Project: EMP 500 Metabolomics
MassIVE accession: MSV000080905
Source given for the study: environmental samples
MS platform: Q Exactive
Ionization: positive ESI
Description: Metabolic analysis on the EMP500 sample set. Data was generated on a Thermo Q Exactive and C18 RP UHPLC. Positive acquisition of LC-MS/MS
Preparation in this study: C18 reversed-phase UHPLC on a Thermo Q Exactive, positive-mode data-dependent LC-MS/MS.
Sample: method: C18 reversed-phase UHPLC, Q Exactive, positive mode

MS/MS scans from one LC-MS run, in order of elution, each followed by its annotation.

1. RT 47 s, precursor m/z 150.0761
strong (>30%): 56.050 [C3H6N+ (loss of C2H6O4)] 86.060 [C4H8NO+ (loss of CH2O2 + H2O)] 89.060 [C4H9O2+ (loss of CH3NO2)] 104.071 [C4H10NO2+ (loss of CH2O2)] 122.019 128.019 132.066 [C5H10NO3+ (loss of H2O)]
medium (5-30%): 57.034 [C3H5O+ (loss of C2H7NO3)] 87.044 [C4H7O2+ (loss of CH5NO2)] 99.003 104.053 105.070 122.081 [C4H12NO3+ (loss of CO)] 150.076 [C5H12NO4+ precursor]
Interpretation: Ion C5H12NO4+, likely [M+H]+ of C5H11NO4; structure open. (p = 0.97).
Ranked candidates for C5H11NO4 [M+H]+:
N-[1,3-dihydroxy-2-(hydroxymethyl)propan-2-yl]formamide, O=CNC(CO)(CO)CO 14%
something else 86%

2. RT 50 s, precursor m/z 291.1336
strong (>30%): 273.123 [C15H17N2O3+ (loss of H2O)] 291.133 [C15H19N2O4+ precursor]
medium (5-30%): 70.065 [C4H8N+] 72.081 [C4H10N+] 74.060 [C3H8NO+] 86.096 [C5H12N+] 110.060 [C6H8NO+] 131.081 [C5H11N2O2+] 132.102 [C6H14NO2+] 159.076 [C6H11N2O3+] 164.071 [C9H10NO2+] 228.102 [C14H14NO2+ (loss of CH5NO2)] 255.113 [C15H15N2O2+ (loss of 2 H2O)] 256.096 [C15H14NO3+ (loss of H2O + NH3)]
Interpretation: Ion C15H19N2O4+, likely [M+H]+ of C15H18N2O4; structure open. (p = 0.70)

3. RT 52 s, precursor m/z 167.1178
strong (>30%): 72.081 [C4H10N+ (loss of C5H5NO)] 84.960 122.096 [C8H12N+ (loss of CH3NO)] 150.091 [C9H12NO+ (loss of NH3)] 167.118 [C9H15N2O+ precursor]
medium (5-30%): 70.065 [C4H8N+ (loss of C5H7NO)] 80.050 [C5H6N+ (loss of C4H9NO)] 102.970 108.044 [C6H6NO+ (loss of C3H9N)] 120.081 [C8H10N+ (loss of CH5NO)] 139.123 [C8H15N2+ (loss of CO)]
weak (<5%): 96.044 120.981 123.100
Interpretation: The ion is C9H15N2O+. (p = 0.98).
Ranked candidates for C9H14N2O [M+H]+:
NCCCCn1cccc1C=O (in silico) 12%
NCCCCc1ccc(C=O)[nH]1 (in silico) 4%
something else 84%

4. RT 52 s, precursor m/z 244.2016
strong (>30%): 72.081 [C4H10N+] 86.096 [C5H12N+] 89.107 [C4H13N2+] 128.107 [C7H14NO+] 244.202 [C12H26N3O2+ precursor]
medium (5-30%): 131.118 [C6H15N2O+] 156.102 [C8H14NO2+ (loss of C4H12N2)]
weak (<5%): 84.081 [C5H10N+] 155.118 [C8H15N2O+ (loss of C4H11NO)] 226.191 227.175 [C12H23N2O2+ (loss of NH3)]
Interpretation: Ion C12H26N3O2+, likely [M+H]+ of C12H25N3O2; structure open. Class: Carboxylic acids and derivatives. (p = 0.99).
Ranked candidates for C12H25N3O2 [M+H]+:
CC(=O)NC(CC(C)C)C(=O)NCCCCN (in silico) 12%
CCC(C)C(NC(C)=O)C(=O)NCCCCN (in silico) 6%
something else 82%

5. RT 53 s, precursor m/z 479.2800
strong (>30%): 251.136
medium (5-30%): 138.053 [C5H9NNaO2+] 154.084 [C6H13NNaO2+] 188.070 [C11H10NO2+]
weak (<5%): 70.065
Interpretation: The ion is C22H40N4NaO6+. Class: Carboxylic acids and derivatives. (p = 0.97)

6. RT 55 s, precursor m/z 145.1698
strong (>30%): 86.096 [C5H12N+ (loss of C3H9N)]
medium (5-30%): 60.081 [C3H10N+ (loss of C5H11N)] 72.081 [C4H10N+ (loss of C4H11N)] 99.044 118.065 121.966 122.019 128.107 145.170 [C8H21N2+ precursor]
Interpretation: The ion is C8H21N2+. Class: Organonitrogen compounds. (p = 0.99).
Ranked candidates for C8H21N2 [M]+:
C[N+](C)(C)CCCCCN 31%
something else 69%

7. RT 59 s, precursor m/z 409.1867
strong (>30%): 188.070 [C11H10NO2+]
medium (5-30%): 146.060 [C9H8NO+] 189.074 205.097 [C11H13N2O2+]
Interpretation: The ion is C22H25N4O4+. Class: Indoles and derivatives. (p = 0.99).
Ranked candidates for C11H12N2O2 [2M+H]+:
Tryptophan, NC(Cc1c[nH]c2ccccc12)C(=O)O 30%
something else 70%

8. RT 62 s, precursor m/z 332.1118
strong (>30%): 72.081 [C4H10N+] 86.096 [C5H12N+] 102.055 [C4H8NO2+] 173.092 201.087 223.075 [C15H11O2+] 269.081 [C16H13O4+ (loss of CH5NO2)] 286.107 [C16H16NO4+ (loss of CH2O2)]
medium (5-30%): 70.065 [C4H8N+] 155.081 225.091 [C15H13O2+] 240.101 [C15H14NO2+ (loss of C2H4O4)] 303.122 315.086 [C17H15O6+ (loss of NH3)]
Interpretation: Ion C17H18NO6+, likely [M+H]+ of C17H17NO6; structure open. Class: Carboxylic acids and derivatives. (p = 0.92).
Ranked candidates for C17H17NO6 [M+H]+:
NC(Cc1ccc(O)c(-c2cc(CC(=O)O)ccc2O)c1)C(=O)O (in silico) 15%
something else 85%

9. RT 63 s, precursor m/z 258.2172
strong (>30%): 86.096 [C5H12N+] 100.076 [C5H10NO+] 103.123 [C5H15N2+] 128.107 [C7H14NO+] 142.123 [C8H16NO+] 258.217 [C13H28N3O2+ precursor]
medium (5-30%): 70.065 [C4H8N+] 72.081 [C4H10N+] 84.081 [C5H10N+] 129.102 [C6H13N2O+] 156.103 [C8H14NO2+] 222.058
weak (<5%): 84.044 [C4H6NO+] 116.070 [C5H10NO2+]
Interpretation: Ion C13H28N3O2+, likely [M+H]+ of C13H27N3O2; structure open. Class: Carboxylic acids and derivatives. (p = 0.95).
Ranked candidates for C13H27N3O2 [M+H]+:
CCC(C)C(NC(C)=O)C(=O)NCCCCCN (in silico) 9%
CC(=O)NC(CC(C)C)C(=O)NCCCCCN (in silico) 5%
something else 86%

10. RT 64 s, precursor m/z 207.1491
strong (>30%): 72.081 [C4H10N+] 190.123 [C12H16NO+ (loss of NH3)] 207.149 [C12H19N2O+ precursor]
medium (5-30%): 91.054 [C7H7+] 120.081 [C8H10N+ (loss of C4H9NO)] 191.126
weak (<5%): 178.050
Interpretation: Ion C12H19N2O+, likely [M+H]+ of C12H18N2O; structure open. Class: Benzene and substituted derivatives. (p = 0.99).
Ranked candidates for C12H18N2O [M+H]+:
N-(4-aminobutyl)-2-phenylacetamide, NCCCCNC(=O)Cc1ccccc1 (in silico) 22%
something else 78%

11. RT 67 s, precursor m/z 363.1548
strong (>30%): 94.065 [C6H8N+] 200.092 [C9H14NO4+]
medium (5-30%): 72.081 [C4H10N+] 86.097 [C5H12N+] 136.076 [C8H10NO+] 140.071 [C7H10NO2+] 144.081 [C10H10N+] 149.023 [C8H5O3+] 154.086 [C8H12NO2+] 164.070 [C9H10NO2+] 203.102 [C8H15N2O4+] 231.097 [C9H15N2O5+] 345.144 [C18H21N2O5+ (loss of H2O)] 363.154 [C18H23N2O6+ precursor]
Interpretation: Best ion formula, uncertain: C18H23N2O6+. Another ion of the same compound would help confirm this. (p = 0.65)

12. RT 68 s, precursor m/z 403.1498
strong (>30%): 254.117 [C16H16NO2+] 269.128 [C16H17N2O2+] 315.133 [C17H19N2O4+ (loss of C3H4O3)] 357.145 [C19H21N2O5+ (loss of CH2O2)]
medium (5-30%): 72.081 [C4H10N+] 86.097 [C5H12N+] 144.081 [C10H10N+] 235.076 [C16H11O2+] 237.091 [C16H13O2+] 252.102 [C16H14NO2+] 298.107 [C17H16NO4+] 311.138 [C18H19N2O3+ (loss of C2H4O4)] 358.150 403.150 [C20H23N2O7+ precursor]
Interpretation: Ion C20H23N2O7+, likely [M+H]+ of C20H22N2O7; structure open. Class: Carboxylic acids and derivatives. (p = 0.90)

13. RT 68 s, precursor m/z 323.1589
strong (>30%): 144.081 [C10H10N+]
medium (5-30%): 70.065 [C4H8N+] 72.081 [C4H10N+] 86.096 [C5H12N+] 145.084 174.076 [C7H12NO4+] 185.107 [C12H13N2+] 263.176 276.123 [C15H18NO4+ (loss of CH5NO)] 288.122 [C16H18NO4+ (loss of H2O + NH3)] 305.149 [C16H21N2O4+ (loss of H2O)] 323.159 [C16H23N2O5+ precursor]
weak (<5%): 84.081 [C5H10N+] 156.081 [C11H10N+]
Interpretation: Ion C16H23N2O5+, likely [M+H]+ of C16H22N2O5; structure open. (p = 0.96).
Ranked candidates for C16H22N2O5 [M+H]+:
OCC1OC(O)C(NCCc2c[nH]c3ccccc23)C(O)C1O (in silico) 7%
NCCc1cn(C2OC(CO)C(O)C(O)C2O)c2ccccc12 6%
OCC1OC(NCCc2c[nH]c3ccccc23)C(O)C(O)C1O (in silico) 3%
something else 84%

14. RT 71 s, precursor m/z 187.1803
strong (>30%): 86.096 [C5H12N+] 170.154 [C10H20NO+ (loss of NH3)] 187.180 [C10H23N2O+ precursor]
medium (5-30%): 55.935 85.065 [C5H9O+] 88.022 90.947 103.123 [C5H15N2+ (loss of C5H8O)] 109.101 [C8H13+ (loss of C2H10N2O)] 119.975 144.081 146.060 160.076 163.940
Interpretation: Ion C10H23N2O+, likely [M+H]+ of C10H22N2O; structure open. Class: Carboximidic acids and derivatives. (p = 0.95)

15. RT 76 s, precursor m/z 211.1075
strong (>30%): 72.081 [C4H10N+] 122.096 [C8H12N+ (loss of C2H3NO3)] 150.091 [C9H12NO+ (loss of CH3NO2)] 152.034 [C7H6NO3+ (loss of C3H9N)] 194.081 [C10H12NO3+ (loss of NH3)] 211.108 [C10H15N2O3+ precursor]
medium (5-30%): 70.065 [C4H8N+] 84.960 87.044 [C4H7O2+] 120.081 [C8H10N+ (loss of C2H5NO3)] 122.023 [C6H4NO2+ (loss of C4H11NO)] 139.123 [C8H15N2+ (loss of C2O3)] 148.076 [C9H10NO+ (loss of CH5NO2)] 167.118 [C9H15N2O+ (loss of CO2)]
Interpretation: Ion C10H15N2O3+, likely [M+H]+ of C10H14N2O3; structure open. (p = 0.90).
Ranked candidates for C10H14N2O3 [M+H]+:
NCCCCn1c(C=O)ccc1C(=O)O (in silico) 12%
something else 88%

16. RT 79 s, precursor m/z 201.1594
strong (>30%): 86.096 [C5H12N+] 114.091 [C6H12NO+ (loss of C4H9NO)] 128.107 [C7H14NO+ (loss of C3H7NO)] 131.118 [C6H15N2O+ (loss of C4H6O)] 142.123 [C8H16NO+ (loss of C2H5NO)] 145.133 [C7H17N2O+ (loss of C3H4O)] 159.149 [C8H19N2O+ (loss of C2H2O)] 201.160 [C10H21N2O2+ precursor]
medium (5-30%): 72.045 [C3H6NO+] 72.081 [C4H10N+] 94.065 144.081
weak (<5%): 86.060 [C4H8NO+] 155.975
Interpretation: [M+H]+ of C10H20N2O2; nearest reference CCC(=O)NCCCCCNC(C)=O, or a close isomer.

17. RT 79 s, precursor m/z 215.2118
strong (>30%): 215.212 [C12H27N2O+ precursor]
medium (5-30%): 72.081 [C4H10N+] 84.081 [C5H10N+] 84.960 86.096 [C5H12N+] 114.128 [C7H16N+] 170.154 [C10H20NO+ (loss of C2H7N)]
weak (<5%): 70.065 [C4H8N+] 116.071 136.075 164.070 165.074 182.080 183.085
Interpretation: Ion C12H27N2O+, likely [M+H]+ of C12H26N2O; structure open. (p = 0.94)

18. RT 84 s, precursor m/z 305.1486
strong (>30%): 273.123 [C15H17N2O3+ (loss of CH4O)] 305.149 [C16H21N2O4+ precursor]
medium (5-30%): 227.118 [C14H15N2O+ (loss of C2H6O3)] 255.113 [C15H15N2O2+ (loss of CH6O2)] 274.129
weak (<5%): 72.081 [C4H10N+] 86.096 [C5H12N+] 136.076 [C8H10NO+] 146.060 [C9H8NO+] 196.097 [C10H14NO3+] 200.094 213.102 [C13H13N2O+ (loss of C3H8O3)] 256.095 288.122 [C16H18NO4+ (loss of NH3)]
Interpretation: Ion C16H21N2O4+, likely [M+H]+ of C16H20N2O4; structure open. (p = 0.73)

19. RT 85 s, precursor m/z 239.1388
strong (>30%): 152.071 [C8H10NO2+ (loss of C4H9NO)] 239.139 [C12H19N2O3+ precursor]
medium (5-30%): 89.060 133.086 134.060 [C8H8NO+] 140.070 [C7H10NO2+ (loss of C5H9NO)] 169.097 [C8H13N2O2+ (loss of C4H6O)]
weak (<5%): 151.086
Interpretation: Ion C12H19N2O3+, likely [M+H]+ of C12H18N2O3; structure open. Class: Pyridines and derivatives. (p = 0.97).
Ranked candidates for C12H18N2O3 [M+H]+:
CCCC(=O)NCc1c(CO)cnc(C)c1O (in silico) 7%
Cc1ncc(CO)c(CNC(=O)C(C)C)c1O 5%
something else 88%

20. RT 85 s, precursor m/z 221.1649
strong (>30%): 86.096 [C5H12N+] 204.138 [C13H18NO+ (loss of NH3)] 221.165 [C13H21N2O+ precursor]
medium (5-30%): 72.081 [C4H10N+] 91.054 [C7H7+] 103.123 [C5H15N2+] 120.081 [C8H10N+] 121.065 [C8H9O+] 176.070
weak (<5%): 69.070 87.100 148.076 [C9H10NO+ (loss of C4H11N)] 164.070 204.015
Interpretation: Ion C13H21N2O+, likely [M+H]+ of C13H20N2O; structure open. Class: Benzene and substituted derivatives. (p = 0.98).
Ranked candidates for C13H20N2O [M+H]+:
N-(5-aminopentyl)-2-phenylacetamide, NCCCCCNC(=O)Cc1ccccc1 (in silico) 23%
something else 77%

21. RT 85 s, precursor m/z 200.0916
strong (>30%): 94.065 [C6H8N+] 200.092 [C9H14NO4+ precursor]
medium (5-30%): 84.081 [C5H10N+] 86.097 [C5H12N+] 128.951 135.945 136.076 [C8H10NO+ (loss of CH2O2 + H2O)] 138.091 [C8H12NO+ (loss of CH2O3)] 140.070 [C7H10NO2+ (loss of C2H4O2)] 146.961 154.086 [C8H12NO2+ (loss of CH2O2)] 158.961 165.055 [C9H9O3+ (loss of H2O + NH3)] 182.080 [C9H12NO3+ (loss of H2O)]
Interpretation: Ion C9H14NO4+, likely [M+H]+ of C9H13NO4; structure open. (p = 0.89)

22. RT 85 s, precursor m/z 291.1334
strong (>30%): 291.133 [C15H19N2O4+ precursor]
medium (5-30%): 110.060 [C6H8NO+] 136.076 [C8H10NO+] 164.071 [C9H10NO2+] 182.081 [C9H12NO3+] 214.086 [C13H12NO2+ (loss of C2H7NO2)] 228.102 [C14H14NO2+ (loss of CH5NO2)] 256.096 [C15H14NO3+ (loss of H2O + NH3)] 273.123 [C15H17N2O3+ (loss of H2O)] 274.105
weak (<5%): 122.060 [C7H8NO+] 146.060 [C9H8NO+] 186.091 [C12H12NO+] 257.100
Interpretation: Ion C15H19N2O4+, likely [M+H]+ of C15H18N2O4; structure open. (p = 0.81)

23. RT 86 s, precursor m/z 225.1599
strong (>30%): 121.065 [C8H9O+] 166.123 [C10H16NO+ (loss of C2H5NO)] 180.102 [C10H14NO2+ (loss of C2H7N)]
medium (5-30%): 60.081 [C3H10N+] 72.081 [C4H10N+] 84.081 [C5H10N+] 86.096 [C5H12N+] 110.060 [C6H8NO+] 138.091 [C8H12NO+ (loss of C4H9NO)] 148.112 [C10H14N+ (loss of C2H7NO2)] 179.070 208.133 [C12H18NO2+ (loss of NH3)]
weak (<5%): 70.065 [C4H8N+] 136.112 [C9H14N+ (loss of C3H7NO2)]
Interpretation: Ion C12H21N2O2+, likely [M+NH4]+ of C12H17NO2; structure open. (p = 0.94)

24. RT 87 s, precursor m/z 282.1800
strong (>30%): 89.060 136.076 [C8H10NO+] 178.086 [C10H12NO2+] 195.113 [C10H15N2O2+ (loss of C4H9NO)] 219.113 [C12H15N2O2+ (loss of C2H9NO)] 237.123 [C12H17N2O3+ (loss of C2H7N)]
medium (5-30%): 70.065 [C4H8N+] 72.081 [C4H10N+] 84.081 [C5H10N+] 86.097 [C5H12N+] 87.044 [C4H7O2+] 133.086 160.076 265.095
Interpretation: Ion C14H24N3O3+, likely [M+NH4]+ of C14H20N2O3; structure open. (p = 0.93)

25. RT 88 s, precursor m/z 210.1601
strong (>30%): 95.060 [C5H7N2+] 112.087 [C5H10N3+ (loss of C6H10O)] 210.160 [C11H20N3O+ precursor]
medium (5-30%): 81.070 [C6H9+] 87.044 192.150 [C11H18N3+ (loss of H2O)]
weak (<5%): 72.081
Interpretation: Ion C11H20N3O+, likely [M+H]+ of C11H19N3O; structure open. Class: Fatty Acyls. (p = 0.98)

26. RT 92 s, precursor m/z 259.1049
strong (>30%): 259.105 [C12H16N2NaO3+ precursor]
medium (5-30%): 70.065 [C4H8N+] 72.081 [C4H10N+] 84.081 [C5H10N+] 86.096 [C5H12N+] 126.091 [C7H12NO+] 145.134
weak (<5%): 88.039 [C3H6NO2+] 89.107 [C4H13N2+] 120.080 [C8H10N+] 142.123 166.086 [C9H12NO2+ (loss of C3H4NNaO)] 189.123 241.094 [C12H14N2NaO2+ (loss of H2O)]
Interpretation: The ion is C12H16N2NaO3+. Another ion of the same compound would help confirm this. (p = 0.95)

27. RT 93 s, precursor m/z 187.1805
strong (>30%): 72.081 [C4H10N+] 170.154 [C10H20NO+ (loss of NH3)] 187.180 [C10H23N2O+ precursor]
medium (5-30%): 71.086 [C5H11+] 84.081 86.096 99.080 [C6H11O+ (loss of C4H12N2)] 100.076 128.107 [C7H14NO+ (loss of C3H9N)] 129.102 170.097
weak (<5%): 55.935 69.070 171.158
Interpretation: [M+H]+ of C10H22N2O. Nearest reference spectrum putrescine-C6:0, CCCCCC(=O)NCCCCN; the fit is partial, so an isomer is as likely.

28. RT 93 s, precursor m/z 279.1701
strong (>30%): 84.081 [C5H10N+] 105.070 [C8H9+] 129.102 [C6H13N2O+] 130.086 [C6H12NO2+] 279.170 [C15H23N2O3+ precursor]
medium (5-30%): 70.065 [C4H8N+] 72.081 86.096 110.071 116.071 147.092 147.113 [C6H15N2O2+] 216.138 [C14H18NO+ (loss of CH5NO2)] 261.159 [C15H21N2O2+ (loss of H2O)]
Interpretation: Level 3: related to the [M+H]+ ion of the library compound, NCCCCC(NC(=O)Cc1ccccc1)C(=O)O, with +CH2 (+14.0157 Da). That gives C15H22N2O3 ([M+H]+). Likely change: one more CH2 (methylated form or homolog). The link is tentative.

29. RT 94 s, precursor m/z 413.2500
strong (>30%): 70.065 [C4H8N+] 72.081 [C4H10N+] 116.071 [C5H10NO2+] 199.119 [C8H15N4O2+] 413.251 [C18H33N6O5+ precursor]
medium (5-30%): 84.081 [C5H10N+] 86.097 [C5H12N+] 110.071 [C5H8N3+] 115.086 [C5H11N2O+] 157.097 [C7H13N2O2+] 182.093 [C8H12N3O2+] 200.092 [C9H14NO4+] 270.192 [C12H24N5O2+] 316.199 [C13H26N5O4+ (loss of C5H7NO)]
Interpretation: Ion C18H33N6O5+, likely [M+H]+ of C18H32N6O5; structure open. Class: Carboxylic acids and derivatives. (p = 0.96)

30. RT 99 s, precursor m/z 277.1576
strong (>30%): 70.065 [C4H8N+] 118.068 [C5H12NS+]
medium (5-30%): 61.011 [C2H5S+] 277.157 [C12H25N2O3S+ precursor]
weak (<5%): 86.096 [C5H12N+] 120.081 [C8H10N+]
Interpretation: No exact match. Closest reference: Met-Leu, CSCCC(N)C(=O)NC(CC(C)C)C(=O)O ([M+H]+ 263.1424), shifted by +14.0157 (+CH2). Formula C12H24N2O3S, [M+H]+. Probably one more CH2 (methylated form or homolog); the site is not known.

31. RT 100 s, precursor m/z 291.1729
strong (>30%): 84.081 [C5H10N+] 132.084 [C6H14NS+]
medium (5-30%): 72.081 86.096 [C5H12N+] 291.172 [C13H27N2O3S+ precursor]
weak (<5%): 70.065 [C4H8N+] 129.102
Interpretation: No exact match. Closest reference: Met-Leu, CSCCC(N)C(=O)NC(CC(C)C)C(=O)O ([M+H]+ 263.1424), shifted by +28.0313 (+C2H4). That gives C13H26N2O3S ([M+H]+). The scaffold is a hypothesis.

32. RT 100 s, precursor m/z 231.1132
strong (>30%): 214.086 [C13H12NO2+ (loss of NH3)] 231.112 [C13H15N2O2+ precursor]
medium (5-30%): 72.081 [C4H10N+] 83.086 [C6H11+] 86.096 126.091 [C7H12NO+] 132.102 160.076 [C10H10NO+ (loss of C3H5NO)] 186.091 [C12H12NO+ (loss of CH3NO)] 213.102 [C13H13N2O+ (loss of H2O)] 215.090
weak (<5%): 55.055 70.065 84.081
Interpretation: Best ion formula, uncertain: C13H15N2O2+. (p = 0.68)

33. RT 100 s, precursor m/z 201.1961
strong (>30%): 86.096 [C5H12N+ from *CCCCCN] 184.170 [C11H22NO+ (loss of NH3)] 201.196 [C11H25N2O+ precursor]
medium (5-30%): 81.070 [C6H9+] 94.065 99.080 [C6H11O+ from *C(=O)CCCCC] 103.123 [C5H15N2+ from *NCCCCCN] 128.040 141.048 185.038
weak (<5%): 71.086 [C5H11+ from *CCCCC] 95.068 128.107 [C7H14NO+ from *CNC(=O)CCCCC] 156.059
Interpretation: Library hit: CCCCCC(=O)NCCCCCN; C11H24N2O; [M+H]+. A positional isomer or stereoisomer could give the same spectrum.
